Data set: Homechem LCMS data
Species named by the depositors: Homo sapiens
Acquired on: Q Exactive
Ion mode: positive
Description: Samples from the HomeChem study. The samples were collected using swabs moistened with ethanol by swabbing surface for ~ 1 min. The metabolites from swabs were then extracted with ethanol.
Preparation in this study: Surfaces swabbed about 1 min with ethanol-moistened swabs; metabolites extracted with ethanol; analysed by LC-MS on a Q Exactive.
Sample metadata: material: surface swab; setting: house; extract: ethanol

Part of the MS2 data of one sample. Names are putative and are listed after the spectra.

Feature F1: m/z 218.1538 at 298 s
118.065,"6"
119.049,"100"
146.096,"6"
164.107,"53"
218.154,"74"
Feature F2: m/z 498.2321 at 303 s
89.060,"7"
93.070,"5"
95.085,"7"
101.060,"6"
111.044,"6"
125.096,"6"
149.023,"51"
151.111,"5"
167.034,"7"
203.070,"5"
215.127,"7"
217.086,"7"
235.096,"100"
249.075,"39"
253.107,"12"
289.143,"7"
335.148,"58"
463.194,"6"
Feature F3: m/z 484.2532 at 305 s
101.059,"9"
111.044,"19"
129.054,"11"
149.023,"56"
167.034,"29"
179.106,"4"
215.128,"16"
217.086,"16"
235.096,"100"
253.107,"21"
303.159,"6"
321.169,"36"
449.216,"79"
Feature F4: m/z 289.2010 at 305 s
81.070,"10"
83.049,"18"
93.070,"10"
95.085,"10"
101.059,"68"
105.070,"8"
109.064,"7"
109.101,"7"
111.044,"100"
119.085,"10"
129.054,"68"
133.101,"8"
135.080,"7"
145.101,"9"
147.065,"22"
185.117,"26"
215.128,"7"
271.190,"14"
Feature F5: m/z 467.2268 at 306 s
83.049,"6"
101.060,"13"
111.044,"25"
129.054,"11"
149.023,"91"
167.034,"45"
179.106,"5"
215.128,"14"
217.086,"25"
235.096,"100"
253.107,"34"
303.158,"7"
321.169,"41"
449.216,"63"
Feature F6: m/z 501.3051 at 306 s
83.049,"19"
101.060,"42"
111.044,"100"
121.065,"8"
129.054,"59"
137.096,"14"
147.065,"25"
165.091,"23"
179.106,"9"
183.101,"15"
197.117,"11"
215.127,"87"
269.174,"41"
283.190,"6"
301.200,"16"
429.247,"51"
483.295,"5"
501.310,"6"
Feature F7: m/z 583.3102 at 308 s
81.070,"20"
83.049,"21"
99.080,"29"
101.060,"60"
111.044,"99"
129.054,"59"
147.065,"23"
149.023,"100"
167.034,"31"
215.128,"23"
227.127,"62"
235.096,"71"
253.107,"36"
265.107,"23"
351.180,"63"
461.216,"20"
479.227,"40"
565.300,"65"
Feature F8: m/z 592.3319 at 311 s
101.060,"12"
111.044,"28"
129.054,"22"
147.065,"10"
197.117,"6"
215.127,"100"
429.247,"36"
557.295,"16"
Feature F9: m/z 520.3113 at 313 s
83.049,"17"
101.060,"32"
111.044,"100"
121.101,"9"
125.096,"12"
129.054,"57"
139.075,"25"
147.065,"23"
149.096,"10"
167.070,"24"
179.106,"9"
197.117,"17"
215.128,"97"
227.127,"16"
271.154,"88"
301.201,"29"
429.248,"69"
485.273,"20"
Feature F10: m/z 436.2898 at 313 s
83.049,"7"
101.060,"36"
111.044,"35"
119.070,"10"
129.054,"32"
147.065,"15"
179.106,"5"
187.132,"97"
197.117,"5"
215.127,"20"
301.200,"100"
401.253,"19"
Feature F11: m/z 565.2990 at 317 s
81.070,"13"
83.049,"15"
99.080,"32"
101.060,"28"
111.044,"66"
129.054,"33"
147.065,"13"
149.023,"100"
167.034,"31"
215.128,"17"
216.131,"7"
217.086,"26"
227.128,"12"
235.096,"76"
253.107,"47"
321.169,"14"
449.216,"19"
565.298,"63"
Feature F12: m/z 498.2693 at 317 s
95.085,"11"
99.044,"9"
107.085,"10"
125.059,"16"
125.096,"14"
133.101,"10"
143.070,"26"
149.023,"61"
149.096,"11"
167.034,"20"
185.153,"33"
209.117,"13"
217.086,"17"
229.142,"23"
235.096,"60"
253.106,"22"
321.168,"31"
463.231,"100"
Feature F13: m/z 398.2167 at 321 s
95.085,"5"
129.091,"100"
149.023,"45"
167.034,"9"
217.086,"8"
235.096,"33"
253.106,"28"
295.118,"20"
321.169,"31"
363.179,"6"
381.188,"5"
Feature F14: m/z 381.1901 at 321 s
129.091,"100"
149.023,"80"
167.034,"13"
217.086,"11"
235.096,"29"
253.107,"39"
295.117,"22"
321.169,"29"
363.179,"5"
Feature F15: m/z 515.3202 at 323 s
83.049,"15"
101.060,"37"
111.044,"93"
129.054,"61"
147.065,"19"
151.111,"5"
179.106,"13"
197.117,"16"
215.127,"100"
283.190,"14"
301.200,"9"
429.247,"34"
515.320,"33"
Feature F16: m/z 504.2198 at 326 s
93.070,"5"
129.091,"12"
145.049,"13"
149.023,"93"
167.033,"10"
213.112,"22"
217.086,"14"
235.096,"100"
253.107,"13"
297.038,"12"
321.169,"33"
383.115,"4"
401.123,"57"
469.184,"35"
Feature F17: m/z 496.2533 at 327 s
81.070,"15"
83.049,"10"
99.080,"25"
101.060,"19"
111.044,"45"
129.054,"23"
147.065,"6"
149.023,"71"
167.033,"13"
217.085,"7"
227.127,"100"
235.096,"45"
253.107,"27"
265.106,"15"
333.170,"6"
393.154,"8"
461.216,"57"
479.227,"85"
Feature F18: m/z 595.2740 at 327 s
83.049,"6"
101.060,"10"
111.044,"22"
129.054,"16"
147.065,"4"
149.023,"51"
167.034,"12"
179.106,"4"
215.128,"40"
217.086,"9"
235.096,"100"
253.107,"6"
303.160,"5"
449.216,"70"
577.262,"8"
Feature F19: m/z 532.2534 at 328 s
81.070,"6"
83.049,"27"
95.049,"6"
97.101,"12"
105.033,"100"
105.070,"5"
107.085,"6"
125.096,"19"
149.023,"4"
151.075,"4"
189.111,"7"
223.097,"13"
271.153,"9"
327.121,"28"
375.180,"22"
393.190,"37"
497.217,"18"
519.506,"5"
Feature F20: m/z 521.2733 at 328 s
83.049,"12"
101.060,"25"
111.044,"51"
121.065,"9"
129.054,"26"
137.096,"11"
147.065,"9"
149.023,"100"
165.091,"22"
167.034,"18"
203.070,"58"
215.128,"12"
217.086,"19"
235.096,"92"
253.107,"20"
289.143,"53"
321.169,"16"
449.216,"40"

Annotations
F1 (218.1538): Likely formula C14H19NO ([M+H]+, ion C14H20NO+). Class: Benzene and substituted derivatives.
Fragment ions: 118.065: C8H8N+; 119.049: C8H7O+ (C6H13N lost); 146.096: C10H12N+ (C4H8O lost); 164.107: C10H14NO+ (C4H6 lost); 218.154: C14H20NO+ precursor
F2 (498.2321): Likely formula C24H32O10 ([M+NH4]+, ion C24H36NO10+).
Fragment ions: 89.060: C4H9O2+; 93.070: C7H9+; 95.085: C7H11+; 101.060: C5H9O2+; 111.044: C6H7O2+; 125.096: C8H13O+; 149.023: C8H5O3+; 151.111: C10H15O+; 167.034: C8H7O4+; 203.070: C12H11O3+; 215.127: C11H19O4+; 217.086: C13H13O3+; 235.096: C13H15O4+; 249.075: C13H13O5+; 253.107: C13H17O5+; 289.143: C17H21O4+; 335.148: C18H23O6+; 463.194: C24H31O9+ (H2O + NH3 lost)
F3 (484.2532): Likely formula C24H34O9 ([M+NH4]+, ion C24H38NO9+). Estimated probability 0.96.
Fragment ions: 101.059: C5H9O2+; 111.044: C6H7O2+; 129.054: C6H9O3+; 149.023: C8H5O3+; 167.034: C8H7O4+; 179.106: C11H15O2+; 215.128: C11H19O4+; 217.086: C13H13O3+; 235.096: C13H15O4+; 253.107: C13H17O5+; 303.159: C18H23O4+; 321.169: C18H25O5+; 449.216: C24H33O8+ (H2O + NH3 lost)
F4 (289.2010): Likely formula C15H28O5 ([M+H]+, ion C15H29O5+). Estimated probability 0.93.
Fragment ions: 81.070: C6H9+; 83.049: C5H7O+; 93.070: C7H9+; 95.085: C7H11+; 101.059: C5H9O2+; 105.070: C8H9+; 109.064: C7H9O+; 109.101: C8H13+; 111.044: C6H7O2+; 119.085: C9H11+; 129.054: C6H9O3+; 133.101: C10H13+; 135.080: C9H11O+; 145.101: C11H13+; 147.065: C6H11O4+; 185.117: C10H17O3+; 215.128: C11H19O4+ (C4H10O lost); 271.190: C15H27O4+ (H2O lost)
Chance of each structure for C15H28O5 [M+H]+: 6-(9-hydroxynonoxy)-6-oxohexanoic acid, O=C(O)CCCCC(=O)OCCCCCCCCCO (37%); not listed (63%)
F5 (467.2268): Tentative composition C24H35O9+. Another ion of the same compound would help confirm this. Estimated probability 0.81.
Fragment ions: 83.049: C5H7O+; 101.060: C5H9O2+; 111.044: C6H7O2+; 129.054: C6H9O3+; 149.023: C8H5O3+; 167.034: C8H7O4+; 179.106: C11H15O2+; 215.128: C11H19O4+; 217.086: C13H13O3+; 235.096: C13H15O4+; 253.107: C13H17O5+; 303.158: C18H23O4+; 321.169: C18H25O5+; 449.216: C24H33O8+ (H2O lost)
F6 (501.3051): Composition C26H45O9+; not identified further. Estimated probability 0.93.
Fragment ions: 83.049: C5H7O+; 101.060: C5H9O2+; 111.044: C6H7O2+; 121.065: C8H9O+; 129.054: C6H9O3+; 137.096: C9H13O+; 147.065: C6H11O4+; 165.091: C10H13O2+; 179.106: C11H15O2+; 183.101: C10H15O3+; 197.117: C11H17O3+; 215.127: C11H19O4+; 269.174: C15H25O4+; 283.190: C16H27O4+; 301.200: C16H29O5+; 429.247: C22H37O8+ (C4H8O lost); 483.295: C26H43O8+ (H2O lost); 501.310: C26H45O9+ precursor
F7 (583.3102): Level 4: C30H47O11+.
Fragment ions: 81.070: C6H9+; 83.049: C5H7O+; 99.080: C6H11O+; 101.060: C5H9O2+; 111.044: C6H7O2+; 129.054: C6H9O3+; 147.065: C6H11O4+; 149.023: C8H5O3+; 167.034: C8H7O4+; 215.128: C11H19O4+; 227.127: C12H19O4+; 235.096: C13H15O4+; 253.107: C13H17O5+; 265.107: C14H17O5+; 351.180: C19H27O6+; 479.227: C25H35O9+; 565.300: C30H45O10+ (H2O lost)
F8 (592.3319): Likely formula C28H46O12 ([M+NH4]+, ion C28H50NO12+). Estimated probability 0.95.
Fragment ions: 101.060: C5H9O2+; 111.044: C6H7O2+; 129.054: C6H9O3+; 147.065: C6H11O4+; 197.117: C11H17O3+; 215.127: C11H19O4+; 429.247: C22H37O8+; 557.295: C28H45O11+ (H2O + NH3 lost)
Chance of each structure for C28H46O12 [M+NH4]+: CC(C)(COC(=O)CCCCC(=O)O)COC(=O)CCCCC(=O)OCC(C)(C)COC(=O)CCCCC(=O)O (in silico) (22%); not listed (78%)
F9 (520.3113): Likely formula C25H42O10 ([M+NH4]+, ion C25H46NO10+). Estimated probability 0.99.
Fragment ions: 83.049: C5H7O+; 101.060: C5H9O2+; 111.044: C6H7O2+; 121.101: C9H13+; 125.096: C8H13O+; 129.054: C6H9O3+; 139.075: C8H11O2+; 147.065: C6H11O4+; 149.096: C10H13O+; 167.070: C9H11O3+; 179.106: C11H15O2+; 197.117: C11H17O3+; 215.128: C11H19O4+; 227.127: C12H19O4+; 271.154: C14H23O5+; 301.201: C16H29O5+; 429.248: C22H37O8+ (C3H9NO2 lost); 485.273: C25H41O9+ (H2O + NH3 lost)
F10 (436.2898): Likely formula C21H38O8 ([M+NH4]+, ion C21H42NO8+).
Fragment ions: 83.049: C5H7O+; 101.060: C5H9O2+; 111.044: C6H7O2+; 119.070: C5H11O3+; 129.054: C6H9O3+; 147.065: C6H11O4+; 179.106: C11H15O2+; 187.132: C10H19O3+; 197.117: C11H17O3+; 215.127: C11H19O4+; 301.200: C16H29O5+; 401.253: C21H37O7+ (H2O + NH3 lost)
F11 (565.2990): Level 4: C30H45O10+.
Fragment ions: 81.070: C6H9+; 83.049: C5H7O+; 99.080: C6H11O+; 101.060: C5H9O2+; 111.044: C6H7O2+; 129.054: C6H9O3+; 147.065: C6H11O4+; 149.023: C8H5O3+; 167.034: C8H7O4+; 215.128: C11H19O4+; 217.086: C13H13O3+; 227.128: C12H19O4+; 235.096: C13H15O4+; 253.107: C13H17O5+; 321.169: C18H25O5+; 449.216: C24H33O8+; 565.298: C30H45O10+ precursor
F12 (498.2693): Likely formula C25H36O9 ([M+NH4]+, ion C25H40NO9+).
Fragment ions: 95.085: C7H11+; 99.044: C5H7O2+; 107.085: C8H11+; 125.059: C7H9O2+; 125.096: C8H13O+; 133.101: C10H13+; 143.070: C7H11O3+; 149.023: C8H5O3+; 149.096: C10H13O+; 167.034: C8H7O4+; 185.153: C11H21O2+; 209.117: C12H17O3+; 217.086: C13H13O3+; 229.142: C12H21O4+; 235.096: C13H15O4+; 253.106: C13H17O5+; 321.168: C18H25O5+; 463.231: C25H35O8+ (H2O + NH3 lost)
F13 (398.2167): Likely formula C20H28O7 ([M+NH4]+, ion C20H32NO7+).
Fragment ions: 95.085: C7H11+; 129.091: C7H13O2+; 149.023: C8H5O3+; 167.034: C8H7O4+; 217.086: C13H13O3+; 235.096: C13H15O4+; 253.106: C13H17O5+; 295.118: C15H19O6+; 321.169: C18H25O5+ (C2H7NO2 lost); 363.179: C20H27O6+ (H2O + NH3 lost)
F14 (381.1901): Likely formula C20H28O7 ([M+H]+, ion C20H29O7+). Estimated probability 0.81.
Fragment ions: 129.091: C7H13O2+; 149.023: C8H5O3+; 167.034: C8H7O4+; 217.086: C13H13O3+; 235.096: C13H15O4+; 253.107: C13H17O5+; 295.117: C15H19O6+ (C5H10O lost); 321.169: C18H25O5+ (C2H4O2 lost); 363.179: C20H27O6+ (H2O lost)
F15 (515.3202): Composition C27H47O9+; not identified further. Another ion of the same compound would help confirm this. Estimated probability 0.94.
Fragment ions: 83.049: C5H7O+; 101.060: C5H9O2+; 111.044: C6H7O2+; 129.054: C6H9O3+; 147.065: C6H11O4+; 151.111: C10H15O+; 179.106: C11H15O2+; 197.117: C11H17O3+; 215.127: C11H19O4+; 283.190: C16H27O4+; 301.200: C16H29O5+; 429.247: C22H37O8+ (C5H10O lost); 515.320: C27H47O9+ precursor
F16 (504.2198): Likely formula C26H30O9 ([M+NH4]+, ion C26H34NO9+).
Fragment ions: 93.070: C7H9+; 129.091: C7H13O2+; 145.049: C6H9O4+; 149.023: C8H5O3+; 167.033: C8H7O4+; 213.112: C11H17O4+; 217.086: C13H13O3+; 235.096: C13H15O4+; 253.107: C13H17O5+; 321.169: C18H25O5+; 401.123: C21H21O8+; 469.184: C26H29O8+ (H2O + NH3 lost)
F17 (496.2533): Likely formula C25H34O9 ([M+NH4]+, ion C25H38NO9+). Estimated probability 0.76.
Fragment ions: 81.070: C6H9+; 83.049: C5H7O+; 99.080: C6H11O+; 101.060: C5H9O2+; 111.044: C6H7O2+; 129.054: C6H9O3+; 147.065: C6H11O4+; 149.023: C8H5O3+; 167.033: C8H7O4+; 217.085: C13H13O3+; 227.127: C12H19O4+; 235.096: C13H15O4+; 253.107: C13H17O5+; 265.106: C14H17O5+; 333.170: C19H25O5+; 393.154: C20H25O8+; 461.216: C25H33O8+ (H2O + NH3 lost); 479.227: C25H35O9+ (NH3 lost)
F18 (595.2740): Formula only (level 4): C30H42O12, [M+H]+.
Fragment ions: 83.049: C5H7O+; 101.060: C5H9O2+; 111.044: C6H7O2+; 129.054: C6H9O3+; 147.065: C6H11O4+; 149.023: C8H5O3+; 167.034: C8H7O4+; 179.106: C11H15O2+; 215.128: C11H19O4+; 217.086: C13H13O3+; 235.096: C13H15O4+; 253.107: C13H17O5+; 449.216: C24H33O8+; 577.262: C30H41O11+ (H2O lost)
F19 (532.2534): Likely formula C28H34O9 ([M+NH4]+, ion C28H38NO9+).
Fragment ions: 81.070: C6H9+; 83.049: C5H7O+; 95.049: C6H7O+; 97.101: C7H13+; 105.033: C7H5O+; 105.070: C8H9+; 107.085: C8H11+; 125.096: C8H13O+; 149.023: C8H5O3+; 151.075: C9H11O2+; 189.111: C9H17O4+; 223.097: C12H15O4+; 271.153: C14H23O5+; 327.121: C19H19O5+; 375.180: C21H27O6+; 393.190: C21H29O7+; 497.217: C28H33O8+ (H2O + NH3 lost)
Chance of each structure for C28H34O9 [M+NH4]+: O=C(O)CCCCCCCC(=O)OCC(CO)(COC(=O)c1ccccc1)COC(=O)c1ccccc1 (in silico) (12%); not listed (88%)
F20 (521.2733): The ion is best explained as C28H41O9+.
Fragment ions: 83.049: C5H7O+; 101.060: C5H9O2+; 111.044: C6H7O2+; 121.065: C8H9O+; 129.054: C6H9O3+; 137.096: C9H13O+; 147.065: C6H11O4+; 149.023: C8H5O3+; 165.091: C10H13O2+; 167.034: C8H7O4+; 203.070: C12H11O3+; 215.128: C11H19O4+; 217.086: C13H13O3+; 235.096: C13H15O4+; 253.107: C13H17O5+; 289.143: C17H21O4+; 321.169: C18H25O5+; 449.216: C24H33O8+ (C4H8O lost)
